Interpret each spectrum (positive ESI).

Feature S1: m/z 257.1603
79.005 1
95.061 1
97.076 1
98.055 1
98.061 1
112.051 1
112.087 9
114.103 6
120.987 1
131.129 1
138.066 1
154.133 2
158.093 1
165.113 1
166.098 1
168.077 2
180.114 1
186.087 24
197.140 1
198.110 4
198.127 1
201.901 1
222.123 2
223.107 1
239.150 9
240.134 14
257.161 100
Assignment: Ion formula probably C11H21N4O3+. Elutes at 0.5 min.
Peak assignments: 95.061: C5H7N2+ (loss of C6H14N2O3); 112.087: C5H10N3+ (loss of C6H11NO3); 114.103: C5H12N3+ (loss of C6H9NO3); 131.129: C5H15N4+ (loss of C6H6O3); 154.133: C8H16N3+ (loss of C3H5NO3); 166.098: C8H12N3O+ (loss of C3H9NO2); 168.077: C7H10N3O2+ (loss of C4H11NO); 180.114: C9H14N3O+ (loss of C2H7NO2); 186.087: C7H12N3O3+ (loss of C4H9N); 197.140: C9H17N4O+ (loss of C2H4O2); 239.150: C11H19N4O2+ (loss of H2O); 240.134: C11H18N3O3+ (loss of NH3); 257.161: C11H21N4O3+ (precursor)

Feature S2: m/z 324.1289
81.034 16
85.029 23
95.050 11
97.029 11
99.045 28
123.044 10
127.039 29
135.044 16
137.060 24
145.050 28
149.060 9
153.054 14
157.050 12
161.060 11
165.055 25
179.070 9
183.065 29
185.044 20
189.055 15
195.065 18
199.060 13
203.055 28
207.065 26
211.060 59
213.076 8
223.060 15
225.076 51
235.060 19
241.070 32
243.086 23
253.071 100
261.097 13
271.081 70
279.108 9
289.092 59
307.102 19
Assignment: Ion C12H22NO9+, likely [M+NH4]+ of C12H18O9; structure open. Elutes at 0.6 min.
Peak assignments: 81.034: C5H5O+; 85.029: C4H5O2+; 95.050: C6H7O+; 97.029: C5H5O2+; 99.045: C5H7O2+; 123.044: C7H7O2+; 127.039: C6H7O3+ (loss of C6H15NO6); 135.044: C8H7O2+ (loss of C4H15NO7); 137.060: C8H9O2+ (loss of C4H13NO7); 145.050: C6H9O4+ (loss of C6H13NO5); 149.060: C9H9O2+ (loss of C3H13NO7); 153.054: C8H9O3+ (loss of C4H13NO6); 157.050: C7H9O4+ (loss of C5H13NO5); 161.060: C10H9O2+ (loss of C2H13NO7); 165.055: C9H9O3+ (loss of C3H13NO6); 179.070: C10H11O3+ (loss of C2H11NO6); 183.065: C9H11O4+ (loss of C3H11NO5); 189.055: C11H9O3+ (loss of CH13NO6); 195.065: C10H11O4+ (loss of C2H11NO5); 199.060: C9H11O5+ (loss of C3H11NO4); 203.055: C8H11O6+ (loss of C4H11NO3); 207.065: C11H11O4+ (loss of CH11NO5); 211.060: C10H11O5+ (loss of C2H11NO4); 213.076: C10H13O5+ (loss of C2H9NO4); 223.060: C11H11O5+ (loss of CH11NO4); 225.076: C11H13O5+ (loss of CH9NO4); 235.060: C12H11O5+ (loss of H11NO4); 241.070: C11H13O6+ (loss of CH9NO3); 243.086: C11H15O6+ (loss of CH7NO3); 253.071: C12H13O6+ (loss of H9NO3); 271.081: C12H15O7+ (loss of 2 H2O + NH3); 279.108: C11H19O8+ (loss of CH3NO); 289.092: C12H17O8+ (loss of H2O + NH3); 307.102: C12H19O9+ (loss of NH3)

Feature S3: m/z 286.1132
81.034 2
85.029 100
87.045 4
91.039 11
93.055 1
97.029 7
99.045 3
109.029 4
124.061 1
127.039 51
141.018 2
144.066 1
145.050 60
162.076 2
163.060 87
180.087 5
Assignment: Ion C9H20NO9+, likely [M+NH4]+ of C9H16O9; structure open. Elutes at 0.7 min.
Peak assignments: 85.029: C4H5O2+; 87.045: C4H7O2+ (loss of C5H13NO7); 91.039: C3H7O3+ (loss of C6H13NO6); 97.029: C5H5O2+ (loss of C4H15NO7); 109.029: C6H5O2+ (loss of C3H15NO7); 127.039: C6H7O3+ (loss of C3H13NO6); 145.050: C6H9O4+ (loss of C3H11NO5); 163.060: C6H11O5+ (loss of C3H9NO4); 180.087: C6H14NO5+ (loss of C3H6O4)

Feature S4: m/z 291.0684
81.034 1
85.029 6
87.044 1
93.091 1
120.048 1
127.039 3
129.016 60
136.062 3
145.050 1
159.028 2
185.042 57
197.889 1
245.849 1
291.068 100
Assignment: Ion C9H16NaO9+, likely [M+Na]+ of C9H16O9; structure open. Elutes at 0.7 min.
Structure candidates for C9H16O9 [M+Na]+, most likely first: 2-(beta-mannosyl)-glyceric acid, O=C(O)C(CO)OC1OC(CO)C(O)C(O)C1O (0.16); beta-mannosylglycerate, O=C(OC1OC(CO)C(O)C(O)C1O)C(O)CO (0.04); not listed (0.80)
Peak assignments: 85.029: C4H5O2+; 127.039: C6H7O3+ (loss of C3H9NaO6); 129.016: C3H6NaO4+ (loss of C6H10O5); 185.042: C6H10NaO5+ (loss of C3H6O4); 291.068: C9H16NaO9+ (precursor)

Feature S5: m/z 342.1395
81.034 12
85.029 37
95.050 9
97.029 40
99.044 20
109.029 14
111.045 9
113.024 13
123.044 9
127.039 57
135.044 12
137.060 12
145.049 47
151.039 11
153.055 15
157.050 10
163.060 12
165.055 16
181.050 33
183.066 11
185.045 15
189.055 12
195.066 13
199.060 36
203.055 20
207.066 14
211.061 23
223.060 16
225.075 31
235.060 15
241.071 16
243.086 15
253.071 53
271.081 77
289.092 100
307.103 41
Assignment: Ion C12H24NO10+, likely [M+NH4]+ of C12H20O10; structure open. Elutes at 0.7 min.
Peak assignments: 81.034: C5H5O+; 85.029: C4H5O2+; 95.050: C6H7O+; 97.029: C5H5O2+; 99.044: C5H7O2+; 109.029: C6H5O2+; 111.045: C6H7O2+; 113.024: C5H5O3+; 123.044: C7H7O2+; 127.039: C6H7O3+; 135.044: C8H7O2+; 137.060: C8H9O2+; 145.049: C6H9O4+ (loss of C6H15NO6); 151.039: C8H7O3+ (loss of C4H17NO7); 153.055: C8H9O3+ (loss of C4H15NO7); 157.050: C7H9O4+ (loss of C5H15NO6); 163.060: C6H11O5+ (loss of C6H13NO5); 165.055: C9H9O3+ (loss of C3H15NO7); 181.050: C9H9O4+ (loss of C3H15NO6); 183.066: C9H11O4+ (loss of C3H13NO6); 185.045: C8H9O5+ (loss of C4H15NO5); 195.066: C10H11O4+ (loss of C2H13NO6); 199.060: C9H11O5+ (loss of C3H13NO5); 207.066: C11H11O4+ (loss of CH13NO6); 211.061: C10H11O5+ (loss of C2H13NO5); 223.060: C11H11O5+ (loss of CH13NO5); 225.075: C11H13O5+ (loss of CH11NO5); 241.071: C11H13O6+ (loss of CH11NO4); 243.086: C11H15O6+ (loss of CH9NO4); 253.071: C12H13O6+ (loss of H11NO4); 271.081: C12H15O7+ (loss of H9NO3); 289.092: C12H17O8+ (loss of 2 H2O + NH3); 307.103: C12H19O9+ (loss of H2O + NH3)

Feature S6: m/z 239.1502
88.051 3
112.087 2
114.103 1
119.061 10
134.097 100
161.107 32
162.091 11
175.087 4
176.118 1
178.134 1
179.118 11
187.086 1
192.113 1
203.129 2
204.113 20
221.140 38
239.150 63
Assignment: Ion formula C11H19N4O2+; adduct and structure open. Elutes at 2.1 min.
Peak assignments: 119.061: C7H7N2+ (loss of C4H12N2O2); 134.097: C9H12N+ (loss of C2H7N3O2); 161.107: C10H13N2+ (loss of CH6N2O2); 162.091: C10H12NO+ (loss of CH7N3O); 175.087: C10H11N2O+ (loss of CH8N2O); 179.118: C10H15N2O+ (loss of CH4N2O); 204.113: C11H14N3O+ (loss of H2O + NH3); 239.150: C11H19N4O2+ (precursor)

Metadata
Species: Stachytarpheta cayennensis
Mass spectrometer: Q Exactive
Run details: method: C18 reverse phase, positive mode, Q Exactive; extract: methanol-water (4:1); material: plant; latitude and longitude as deposited: 21.64 N, 158.07 W
Data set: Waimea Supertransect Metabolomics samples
